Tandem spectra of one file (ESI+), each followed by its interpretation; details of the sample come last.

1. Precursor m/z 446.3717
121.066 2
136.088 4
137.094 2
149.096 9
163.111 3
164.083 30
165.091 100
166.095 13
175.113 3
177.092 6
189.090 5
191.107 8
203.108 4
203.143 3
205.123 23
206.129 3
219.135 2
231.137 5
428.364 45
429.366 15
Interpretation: Ion C27H48N3O2+; neutral C27H47N3O2, RDBE 6; structure open. tR 13.2 min.
Assigned peaks: 149.096 C10H13O+; 164.083 C10H12O2+•; 165.091 C10H13O2+; 189.090 C12H13O2+; 191.107 C12H15O2+; 205.123 C13H17O2+; 231.137 C15H19O2+; 428.364 C27H46N3O+ (loss of H2O)

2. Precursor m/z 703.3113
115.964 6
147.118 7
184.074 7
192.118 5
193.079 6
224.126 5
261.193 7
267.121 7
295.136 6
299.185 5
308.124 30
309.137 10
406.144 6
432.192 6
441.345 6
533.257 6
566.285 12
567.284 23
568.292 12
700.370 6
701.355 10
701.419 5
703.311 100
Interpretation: Best formula C36H40F2N8O5 as [M+H]+; not identified further. tR 6.0 min.
Assigned peaks: 147.118 C8H16FO+; 192.118 C12H15FN+; 267.121 C7H16FN6O4+; 295.136 C14H17F2N4O+; 703.311 C36H41F2N8O5+ precursor

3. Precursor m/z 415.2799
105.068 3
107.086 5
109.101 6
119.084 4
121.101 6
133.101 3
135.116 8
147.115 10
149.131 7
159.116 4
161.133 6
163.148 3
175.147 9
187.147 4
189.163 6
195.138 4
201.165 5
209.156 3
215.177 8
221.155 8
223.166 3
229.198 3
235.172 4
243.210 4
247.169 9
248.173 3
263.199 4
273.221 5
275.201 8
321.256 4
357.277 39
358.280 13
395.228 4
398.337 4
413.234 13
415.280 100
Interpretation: Ion formula C24H40NaO4+; adduct and structure open. Likely class: Steroids and steroid derivatives. Confidence 1.00. tR 6.8 min.
Assigned peaks: 107.086 C8H11+; 109.101 C8H13+; 121.101 C9H13+; 133.101 C10H13+; 135.116 C10H15+; 159.116 C12H15+; 163.148 C12H19+; 175.147 C13H19+; 187.147 C14H19+; 189.163 C14H21+; 195.138 C12H19O2+; 223.166 C12H24NaO2+ (loss of C12H16O2); 243.210 C18H27+ (loss of C6H13NaO4); 247.169 C16H23O2+ (loss of C8H17NaO2); 273.221 C19H29O+ (loss of C5H11NaO3); 321.256 C24H33+ (loss of H7NaO4); 357.277 C24H37O2+ (loss of H3NaO2); 415.280 C24H40NaO4+ precursor

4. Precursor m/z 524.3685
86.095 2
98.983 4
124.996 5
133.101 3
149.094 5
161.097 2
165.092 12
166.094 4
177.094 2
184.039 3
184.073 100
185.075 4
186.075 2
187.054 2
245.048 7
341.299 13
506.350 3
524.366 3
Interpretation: Ion formula C26H55NO7P+; adduct and structure open. Likely class: Glycerophospholipids. Confidence 1.00. tR 8.5 min.
Assigned peaks: 184.073 C5H15NO4P+; 524.366 C26H55NO7P+ precursor

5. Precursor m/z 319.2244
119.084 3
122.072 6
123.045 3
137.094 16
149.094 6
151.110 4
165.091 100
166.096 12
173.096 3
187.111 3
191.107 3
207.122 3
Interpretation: Ion C20H31O3+, likely [M+H]+ of C20H30O3; structure open. Likely class: Benzopyrans. Confidence 0.93. tR 9.9 min.
Structure candidates for C20H30O3 [M+H]+, most likely first: CC(=O)C(C)CCCC1(C)CCc2c(C)c(O)c(C)c(C)c2O1, p=48%; CCCCCCC1(C)CCc2c(C=O)c(OC)c(C)c(C)c2O1, p=14%; Cc1c(C)c2c(c(C)c1O)CCC(C)(CC1CC(C)CCO1)O2, p=8%; Cc1c(C)c2c(c(C)c1O)CC(C)C(C)(C1CC(C)CCO1)O2, p=4%; none of these, p=26%
Assigned peaks: 165.091 C10H13O2+ (loss of C10H18O)

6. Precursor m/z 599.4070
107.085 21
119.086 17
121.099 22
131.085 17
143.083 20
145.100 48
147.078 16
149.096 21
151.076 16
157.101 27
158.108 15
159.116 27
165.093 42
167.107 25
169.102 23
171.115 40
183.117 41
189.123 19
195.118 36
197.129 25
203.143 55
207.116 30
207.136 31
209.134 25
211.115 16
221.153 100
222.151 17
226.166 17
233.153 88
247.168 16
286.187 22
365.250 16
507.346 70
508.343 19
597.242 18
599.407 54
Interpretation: Ion formula C40H55O4+; adduct and structure open. Likely class: Prenol lipids. Confidence 0.96. tR 7.4 min.
Assigned peaks: 107.085 C8H11+; 119.086 C9H11+; 131.085 C10H11+; 145.100 C11H13+; 149.096 C10H13O+; 157.101 C12H13+; 158.108 C12H14+•; 159.116 C12H15+; 167.107 C10H15O2+; 183.117 C14H15+; 203.143 C14H19O+; 207.116 C16H15+; 221.153 C14H21O2+; 233.153 C15H21O2+; 247.168 C16H23O2+; 507.346 C33H47O4+ (loss of C7H8); 599.407 C40H55O4+ precursor

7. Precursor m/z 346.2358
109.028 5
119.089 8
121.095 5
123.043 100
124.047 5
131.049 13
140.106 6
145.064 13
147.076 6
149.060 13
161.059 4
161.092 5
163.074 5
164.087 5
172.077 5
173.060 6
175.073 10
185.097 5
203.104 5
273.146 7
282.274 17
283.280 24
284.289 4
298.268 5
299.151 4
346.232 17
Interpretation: Ion formula C21H32NO3+; adduct and structure open. Confidence 0.93. tR 6.5 min.
Assigned peaks: 109.028 C6H5O2+; 123.043 C7H7O2+; 131.049 C9H7O+; 140.106 C8H14NO+; 145.064 C10H9O+; 149.060 C9H9O2+ (loss of C12H23NO); 161.059 C10H9O2+ (loss of C11H23NO); 163.074 C10H11O2+ (loss of C11H21NO); 173.060 C11H9O2+ (loss of C10H23NO)

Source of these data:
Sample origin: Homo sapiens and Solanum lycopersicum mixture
Mass spectrometer: maXis
Study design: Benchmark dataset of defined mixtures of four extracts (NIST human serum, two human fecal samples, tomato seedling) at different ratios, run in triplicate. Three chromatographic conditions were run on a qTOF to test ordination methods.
Sample: material: mixture of human serum (NIST SRM 1950), human fecal extracts and tomato seedling extract; serum percent: 0; extract: 70/30 methanol/water, SPE Oasis HLB
Dataset: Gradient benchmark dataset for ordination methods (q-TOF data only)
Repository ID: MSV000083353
